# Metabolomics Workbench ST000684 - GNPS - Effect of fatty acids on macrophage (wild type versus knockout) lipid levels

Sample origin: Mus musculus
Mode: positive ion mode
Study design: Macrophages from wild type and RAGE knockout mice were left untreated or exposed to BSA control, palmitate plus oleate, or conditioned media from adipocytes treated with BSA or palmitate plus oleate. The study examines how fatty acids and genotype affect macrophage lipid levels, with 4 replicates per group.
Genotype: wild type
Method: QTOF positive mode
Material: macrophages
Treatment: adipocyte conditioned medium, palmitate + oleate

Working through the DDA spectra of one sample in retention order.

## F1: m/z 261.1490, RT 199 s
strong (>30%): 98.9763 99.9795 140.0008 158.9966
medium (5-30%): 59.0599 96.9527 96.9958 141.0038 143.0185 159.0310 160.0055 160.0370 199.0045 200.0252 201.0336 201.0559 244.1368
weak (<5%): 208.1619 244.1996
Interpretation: Unknown.

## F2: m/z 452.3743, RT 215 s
strong (>30%): 343.2995 [C24H39O+ loss of C3H11NO3] 435.3465 [C27H47O4+ loss of NH3] 452.3751 [precursor]
medium (5-30%): 325.2906 [C24H37+ loss of C3H13NO4] 417.3360 [C27H45O3+ loss of H2O + NH3]
weak (<5%): 67.0563 81.0708 93.0711 95.0867 105.0702 119.0859 121.1015 [C9H13+] 131.0847 133.0998 135.1175 145.1004 147.1169 149.1326 161.1332 163.1479 171.1154 173.1308 175.1485 177.1613 189.1626 191.1792 203.1788 205.1938 213.1619 217.1967 231.2085 239.1486 259.2065 273.2194 351.2502 361.3096 [C24H41O2+ loss of C3H9NO2]
Interpretation: Composition C27H50NO4+; not identified further. Estimated probability 0.99.

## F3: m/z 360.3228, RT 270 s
strong (>30%): 256.2632 [C16H34NO+ loss of C6H9Na] 360.3220 [precursor]
medium (5-30%): 163.0741 239.2368 [C16H31O+ loss of C6H12NNa] 316.2815
weak (<5%): 57.0721 71.0887 81.0744 95.0862 105.0335 123.1185 137.1362 214.9518 221.2322 301.1403 302.1438 325.2115 343.1538 343.2942 343.3262
Interpretation: [M+Na]+ of FA 22:1 amide, C22H43NO. Another ion of the same compound would help confirm this. Estimated probability 0.93.

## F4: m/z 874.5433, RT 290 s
strong (>30%): 597.4863
medium (5-30%): 857.5210 [C45H78O13P+ loss of NH3]
weak (<5%): 184.0735 311.2603 375.2851 811.7214 856.5798
Interpretation: Fragments are those of a phosphatidylinositol. Mass fits PI 36:5, C45H77O13P, as [M+NH4]+.

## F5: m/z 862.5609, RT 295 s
strong (>30%): 363.2880 [C23H39O3+] 385.2737 [C25H37O3+] 387.2891 [C25H39O3+] 845.5366 [C48H78O10P+ loss of NH3] 862.5625 [precursor]
medium (5-30%): 361.2713 [C23H37O3+] 585.4907 827.5186 [C48H76O9P+ loss of H2O + NH3] 827.5513
weak (<5%): 119.0851 184.0742 264.2724 269.2232 359.2560 [C23H35O3+] 389.2984 517.4785 518.4738 520.4995 585.4647 673.4959 673.5234 715.4308 775.4298 785.5636 802.4401 802.4662 802.4915 803.4800 809.5116 [C48H74O8P+ loss of 2 H2O + NH3] 826.7229 844.5661 844.6074 844.6399 844.6830 845.6083 859.8275
Interpretation: Composition C48H81NO10P+; not identified further. Estimated probability 0.98.

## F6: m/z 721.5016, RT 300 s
strong (>30%): 311.2578 [C19H35O3+] 313.2726 [C19H37O3+] 721.5060 [precursor]
medium (5-30%): 285.2410 [C17H33O3+] 339.2904 [C21H39O3+] 536.4715
weak (<5%): 149.0208 184.0716 185.0829 239.2376 257.2489 302.1485 313.1456 314.1424 314.1603 331.1692 360.2638 392.2933 442.2930 443.3048 467.3629 489.3492 535.4767 538.4653 549.4851 [C35H65O4+ loss of C3H9O6P] 606.5569 617.1862 661.4684 662.4536 678.4277 685.4703 703.4720 703.5046 703.5949 704.5001 712.9951
Interpretation: Ion C38H74O10P+, likely [M+H]+ of C38H73O10P; structure open. Estimated probability 0.92.

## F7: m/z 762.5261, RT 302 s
strong (>30%): 573.4869 [C37H65O4+ loss of C3H12NO6P] 762.5362 [precursor]
medium (5-30%): 184.0732 577.5165 [C37H69O4+ loss of C3H8NO6P] 675.5448 745.4958
weak (<5%): 309.2383 311.2562 339.2853 519.4740 519.4974 602.5202 603.4631 603.5293 621.4819 621.5192 697.5213 701.4592 744.4824 744.5371
Interpretation: Lipid: PG 34:3 (C40H73O10P, [M+NH4]+).

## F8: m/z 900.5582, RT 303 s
strong (>30%): 623.5024
medium (5-30%): 883.5352 [C47H80O13P+ loss of NH3] 900.5661 [precursor]
weak (<5%): 337.2722 339.2876 [C21H39O3+]
Interpretation: Ion C47H83NO13P+, likely [M+NH4]+ of C47H79O13P; structure open. Estimated probability 0.97.

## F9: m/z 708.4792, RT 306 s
strong (>30%): 523.4675
medium (5-30%): 184.0717 313.2734 [C19H37O3+] 390.2885
weak (<5%): 298.2352 306.1845 319.2340 326.2763 339.2876 341.3155 409.2588 430.2507 482.3531 517.4739 525.4396 549.5065 567.4720 593.5087 593.5288 593.5544 690.5583 691.5638
Interpretation: [M+H]+ of PS 30:0, C36H70NO10P (rule-based lipid annotation). Sum composition; the individual chains are not resolved.

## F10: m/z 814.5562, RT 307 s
strong (>30%): 311.2584 [C19H35O3+] 389.3058 [C25H41O3+] 797.5324 [C44H78O10P+ loss of NH3] 814.5640 [precursor]
medium (5-30%): 313.2743 [C19H37O3+] 339.2894 [C21H39O3+] 361.2720 [C23H37O3+] 387.2849 625.5121 779.5178 [C44H76O9P+ loss of H2O + NH3]
weak (<5%): 184.0743 314.2735 337.2742 363.2897 [C23H39O3+] 385.2730 386.2845 598.4901 623.5021 629.5211 754.4059 754.4826 756.5329 761.5117 761.5538 796.5586 796.5854 796.6245
Interpretation: Ion C44H81NO10P+, likely [M+NH4]+ of C44H77O10P; structure open. Class: Glycerophospholipids. Estimated probability 0.92.

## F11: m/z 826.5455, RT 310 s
strong (>30%): 549.4861 [C35H65O4+]
medium (5-30%): 808.5858 809.5178 [C41H78O13P+ loss of NH3]
weak (<5%): 184.0722 387.2881 641.5072 643.5311 767.5160
Interpretation: Lipid: PI 32:1 (C41H77O13P, [M+NH4]+).

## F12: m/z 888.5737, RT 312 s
strong (>30%): 385.2720 387.2872 [C25H39O3+] 389.3071 871.5471 [C50H80O10P+ loss of NH3] 888.5682 [precursor]
medium (5-30%): 519.4886 [C31H68O3P+] 611.5018 611.5242 [C37H71O6+] 699.5278 830.5726 853.5345 [C50H78O9P+ loss of H2O + NH3] 853.5597 [C50H80NO8P+•] 871.5850
weak (<5%): 184.0720 297.2552 723.5532 724.5578 811.4813 830.6144 835.5505 870.5540 870.6111 870.6299 870.6548
Interpretation: Composition C50H83NO10P+; not identified further. Estimated probability 0.99.

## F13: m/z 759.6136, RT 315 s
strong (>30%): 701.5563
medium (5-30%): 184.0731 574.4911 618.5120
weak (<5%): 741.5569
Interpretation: Unknown.

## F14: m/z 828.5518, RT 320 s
strong (>30%): 828.5562 [precursor]
medium (5-30%): 184.0732 [C5H15NO4P+]
weak (<5%): 185.0799 [C9H13O4+] 325.2740 [C20H37O3+] 339.2872 [C21H39O3+] 389.3033 [C25H41O3+] 467.3737 [C28H51O5+] 599.5100 625.5168 639.5660 643.5310 [C41H71O5+ loss of C7H8NO3P] 669.5485 687.5706 [C47H75O3+ loss of CH4NO5P] 741.4232 770.5473 [C46H77NO6P+ loss of C2H2O2] 770.5793 792.5757 810.5002 810.5475 [C48H77NO7P+ loss of H2O] 810.5832 810.6132 810.6591 811.5358 826.0654
Interpretation: phosphatidylcholine; PC 40:9; C48H78NO8P; [M+H]+.

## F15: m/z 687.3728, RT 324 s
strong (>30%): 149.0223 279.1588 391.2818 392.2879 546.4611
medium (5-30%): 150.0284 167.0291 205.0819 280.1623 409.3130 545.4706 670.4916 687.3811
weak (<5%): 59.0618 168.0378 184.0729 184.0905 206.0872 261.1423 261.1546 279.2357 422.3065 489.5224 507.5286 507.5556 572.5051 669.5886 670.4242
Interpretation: Unassigned.

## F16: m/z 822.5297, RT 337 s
strong (>30%): 637.5190 822.5280 [precursor]
medium (5-30%): 623.5070
weak (<5%): 184.0733 327.2901 385.2735 735.4188 740.5231 [C41H75NO8P+ loss of C4H2O2] 764.5612
Interpretation: Fragments are those of a phosphatidylserine. Mass fits PS 39:6, C45H76NO10P, as [M+H]+. Sum composition; the individual chains are not resolved.

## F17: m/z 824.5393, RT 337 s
strong (>30%): 625.5149 824.5488 [precursor]
medium (5-30%): 546.5060 639.5314
weak (<5%): 184.0709 313.2424 339.2850 340.2874 341.3080 342.3079 385.2662 388.3073 457.2164 545.4957 551.4976 597.4729 597.4916 608.4997 623.4968 624.5035 637.5095 638.5049 638.5324 [C38H72NO6+ loss of C7H7O4P] 737.4400 [C40H66O10P+ loss of C5H13N] 742.5396 764.4957 764.5366 766.5422 766.5771 780.5496 788.5320 789.6302 792.5222 806.5463 806.5765 821.8992
Interpretation: Level 3: PS 39:5 | C45H78NO10P | [M+H]+.

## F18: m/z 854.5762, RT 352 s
strong (>30%): 577.5186 [C37H69O4+]
medium (5-30%): 837.5479 [C43H82O13P+ loss of NH3]
weak (<5%): 184.0724 669.5740 669.5978 669.6203
Interpretation: Fragments are those of a phosphatidylinositol. Mass fits PI 34:1, C43H81O13P, as [M+NH4]+. Only the total of carbons and double bonds is known.
